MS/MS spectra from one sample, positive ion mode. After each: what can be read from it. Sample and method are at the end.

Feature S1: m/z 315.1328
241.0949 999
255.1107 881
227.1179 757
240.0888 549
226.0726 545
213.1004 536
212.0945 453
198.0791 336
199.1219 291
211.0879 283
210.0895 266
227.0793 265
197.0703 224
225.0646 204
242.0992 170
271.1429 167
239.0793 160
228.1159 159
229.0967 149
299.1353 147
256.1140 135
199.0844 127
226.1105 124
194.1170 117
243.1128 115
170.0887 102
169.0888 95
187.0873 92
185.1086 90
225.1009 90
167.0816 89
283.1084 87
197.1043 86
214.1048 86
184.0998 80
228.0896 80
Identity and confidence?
C17H19N2O4+; most likely C17H18N2O4 as [M+H]+. No structure assigned. Retention 260 s.
Peak formulas, by exact mass: 167.0816 C8H11N2O2+ (C9H8O2 lost) | 187.0873 C11H11N2O+ (C6H8O3 lost) | 194.1170 C11H16NO2+ (C6H3NO2 lost) | 197.0703 C12H9N2O+ (C5H10O3 lost) | 199.1219 C13H15N2+ (C4H4O4 lost) | 210.0895 C14H12NO+ (C3H7NO3 lost) | 211.0879 C13H11N2O+ (C4H8O3 lost) | 213.1004 C13H13N2O+ (C4H6O3 lost) | 225.0646 C13H9N2O2+ (C4H10O2 lost) | 225.1009 C14H13N2O+ (C3H6O3 lost) | 227.0793 C13H11N2O2+ (C4H8O2 lost) | 227.1179 C14H15N2O+ (C3H4O3 lost) | 229.0967 C13H13N2O2+ (C4H6O2 lost) | 239.0793 C14H11N2O2+ (C3H8O2 lost) | 241.0949 C14H13N2O2+ (C3H6O2 lost) | 243.1128 C14H15N2O2+ (C3H4O2 lost) | 255.1107 C15H15N2O2+ (C2H4O2 lost) | 271.1429 C16H19N2O2+ (CO2 lost) | 283.1084 C16H15N2O3+ (CH4O lost)

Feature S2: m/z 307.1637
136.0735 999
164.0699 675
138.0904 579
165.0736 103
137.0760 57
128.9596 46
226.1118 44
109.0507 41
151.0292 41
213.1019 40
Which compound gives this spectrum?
Ion formula C16H23N2O4+; adduct and structure open. Retention 198 s.
Peak formulas, by exact mass: 109.0507 C3H9O4+ (C13H14N2 lost) | 136.0735 C8H10NO+ (C8H13NO3 lost) | 138.0904 C8H12NO+ (C8H11NO3 lost) | 164.0699 C9H10NO2+ (C7H13NO2 lost) | 213.1019 C13H13N2O+ (C3H10O3 lost)

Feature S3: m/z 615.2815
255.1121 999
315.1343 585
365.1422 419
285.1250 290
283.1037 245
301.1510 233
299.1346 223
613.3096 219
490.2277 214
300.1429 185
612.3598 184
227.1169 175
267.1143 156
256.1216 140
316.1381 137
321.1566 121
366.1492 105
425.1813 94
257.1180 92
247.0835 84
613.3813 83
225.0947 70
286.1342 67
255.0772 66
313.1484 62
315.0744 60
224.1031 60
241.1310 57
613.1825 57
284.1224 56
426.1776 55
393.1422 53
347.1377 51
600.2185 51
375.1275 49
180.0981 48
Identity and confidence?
C34H39N4O7+; most likely C34H38N4O7 as [M+H]+. No structure assigned. Retention 246 s.
Peak formulas, by exact mass: 180.0981 C5H14N3O4+ | 224.1031 C10H14N3O3+ | 227.1169 C14H15N2O+ | 255.1121 C15H15N2O2+ | 284.1224 C12H18N3O5+ | 286.1342 C19H16N3+ | 300.1429 C14H22NO6+ | 313.1484 C13H21N4O5+ | 365.1422 C16H21N4O6+ | 426.1776 C26H24N3O3+ (C8H15NO4 lost) | 490.2277 C28H32N3O5+ (C6H7NO2 lost)

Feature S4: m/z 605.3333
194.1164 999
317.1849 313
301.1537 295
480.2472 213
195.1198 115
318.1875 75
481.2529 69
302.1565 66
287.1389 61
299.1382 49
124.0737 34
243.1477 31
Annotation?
C34H45N4O6+; most likely C34H44N4O6 as [M+H]+. No structure assigned. Likely class: Tetrapyrroles and derivatives. Retention 348 s.
Peak formulas, by exact mass: 194.1164 C11H16NO2+

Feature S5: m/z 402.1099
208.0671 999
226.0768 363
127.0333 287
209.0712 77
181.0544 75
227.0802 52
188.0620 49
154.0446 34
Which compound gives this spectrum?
C16H18F2N3O7+; most likely C16H17F2N3O7 as [M+H]+. No structure assigned. Likely class: Organooxygen compounds. Retention 160 s.
Peak formulas, by exact mass: 181.0544 C9H7F2N2+ | 208.0671 C10H8F2N3+ (C6H10O7 lost)
Structure candidates for C16H17F2N3O7 [M+H]+, most likely first: O=C(O)C1OC(OC(Cn2cncn2)c2ccc(F)cc2F)C(O)C(O)C1O (in silico) 0.22 | not listed 0.78

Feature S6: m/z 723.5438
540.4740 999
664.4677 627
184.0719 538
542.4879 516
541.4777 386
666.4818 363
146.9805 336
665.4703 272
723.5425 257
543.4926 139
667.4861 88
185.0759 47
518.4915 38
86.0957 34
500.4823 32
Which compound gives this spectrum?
[M+Na]+ of SM 34:2;O2, C39H77N2O6P. Retention 500 s.
Peak formulas, by exact mass: 664.4677 C36H68NNaO6P+ (C3H9N lost) | 666.4818 C36H70NNaO6P+ (C3H7N lost) | 723.5425 C39H77N2NaO6P+ (precursor)

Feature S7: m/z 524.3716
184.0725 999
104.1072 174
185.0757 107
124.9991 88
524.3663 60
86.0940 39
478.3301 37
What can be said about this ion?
Ion formula C26H55NO7P+; adduct and structure open. Retention 457 s.
Peak formulas, by exact mass: 104.1072 C5H14NO+ | 124.9991 C2H6O4P+ | 184.0725 C5H15NO4P+ | 524.3663 C26H55NO7P+ (precursor)

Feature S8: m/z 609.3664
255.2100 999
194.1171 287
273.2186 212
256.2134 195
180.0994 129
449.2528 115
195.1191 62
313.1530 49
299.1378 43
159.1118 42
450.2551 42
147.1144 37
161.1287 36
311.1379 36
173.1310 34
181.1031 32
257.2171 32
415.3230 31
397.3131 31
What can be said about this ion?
C33H53O10+; most likely C33H52O10 as [M+H]+. No structure assigned. Retention 345 s.
Peak formulas, by exact mass: 255.2100 C19H27+ | 273.2186 C19H29O+ | 449.2528 C25H37O7+ (C8H16O3 lost)

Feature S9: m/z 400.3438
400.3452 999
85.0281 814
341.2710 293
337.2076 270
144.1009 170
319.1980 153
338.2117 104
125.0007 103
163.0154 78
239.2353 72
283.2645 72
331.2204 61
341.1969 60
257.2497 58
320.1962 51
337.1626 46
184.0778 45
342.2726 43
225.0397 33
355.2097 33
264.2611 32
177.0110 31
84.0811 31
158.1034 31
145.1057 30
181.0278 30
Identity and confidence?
Ion formula C23H46NO4+; adduct and structure open. Retention 403 s.
Peak formulas, by exact mass: 85.0281 C4H5O2+ | 144.1009 C7H14NO2+ | 239.2353 C16H31O+ (C7H15NO3 lost) | 283.2645 C18H35O2+ (C5H11NO2 lost)

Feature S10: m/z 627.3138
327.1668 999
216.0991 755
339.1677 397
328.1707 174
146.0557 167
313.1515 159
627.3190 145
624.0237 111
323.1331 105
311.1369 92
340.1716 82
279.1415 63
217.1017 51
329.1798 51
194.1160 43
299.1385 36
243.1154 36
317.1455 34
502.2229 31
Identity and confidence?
C34H44N4NaO6+; most likely C34H44N4O6 as [M+Na]+. No structure assigned. This ion alone may not settle the call. Retention 348 s.

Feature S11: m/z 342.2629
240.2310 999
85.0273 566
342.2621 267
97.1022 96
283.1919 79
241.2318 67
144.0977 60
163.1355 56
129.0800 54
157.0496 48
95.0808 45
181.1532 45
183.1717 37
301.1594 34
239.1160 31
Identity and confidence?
Ion formula C19H36NO4+; adduct and structure open. Retention 312 s.
Peak formulas, by exact mass: 85.0273 C4H5O2+ | 97.1022 C7H13+ | 157.0496 C7H9O4+ (C12H27N lost) | 240.2310 C15H30NO+ (C4H6O3 lost) | 283.1919 C16H27O4+ (C3H9N lost) | 342.2621 C19H36NO4+ (precursor)

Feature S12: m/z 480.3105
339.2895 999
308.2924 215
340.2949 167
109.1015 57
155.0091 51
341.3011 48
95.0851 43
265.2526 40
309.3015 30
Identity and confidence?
C23H47NO7P+; most likely C23H46NO7P as [M+H]+. No structure assigned. Retention 396 s.
Peak formulas, by exact mass: 95.0851 C7H11+ | 109.1015 C8H13+ | 155.0091 C3H8O5P+ | 265.2526 C18H33O+ | 308.2924 C20H38NO+ (C3H9O6P lost) | 339.2895 C21H39O3+ (C2H8NO4P lost)

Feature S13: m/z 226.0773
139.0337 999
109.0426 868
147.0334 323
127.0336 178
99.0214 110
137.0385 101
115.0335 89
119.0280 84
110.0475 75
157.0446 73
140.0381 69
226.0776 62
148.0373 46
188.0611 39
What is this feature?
C10H10F2N3O+; most likely C10H9F2N3O as [M+H]+. No structure assigned. Retention 179 s.
Peak formulas, by exact mass: 109.0426 C7H6F+ (C3H4FN3O lost) | 115.0335 C6H5F2+ (C4H5N3O lost) | 127.0336 C7H5F2+ (C3H5N3O lost) | 137.0385 C8H6FO+ (C2H4FN3 lost) | 139.0337 C8H5F2+ (C2H5N3O lost) | 147.0334 C8H4FN2+ (C2H6FNO lost) | 157.0446 C8H7F2O+ (C2H3N3 lost) | 226.0776 C10H10F2N3O+ (precursor)
Structure candidates for C10H9F2N3O [M+H]+, most likely first: 1-(2,4-difluorophenyl)-2-(1,2,4-triazol-1-yl)ethanol, OC(Cn1cncn1)c1ccc(F)cc1F 0.43 | OC(Cn1cncn1)c1c(F)cccc1F (in silico) 0.05 | not listed 0.52

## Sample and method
Sample origin: Homo sapiens
MS platform: maXis
Study design: Plasma from patients with Staphylococcus aureus infection was profiled by untargeted LC-MS/MS to find infection biomarkers.
Material: plasma
Title: S aureus infection biomarkers
Repository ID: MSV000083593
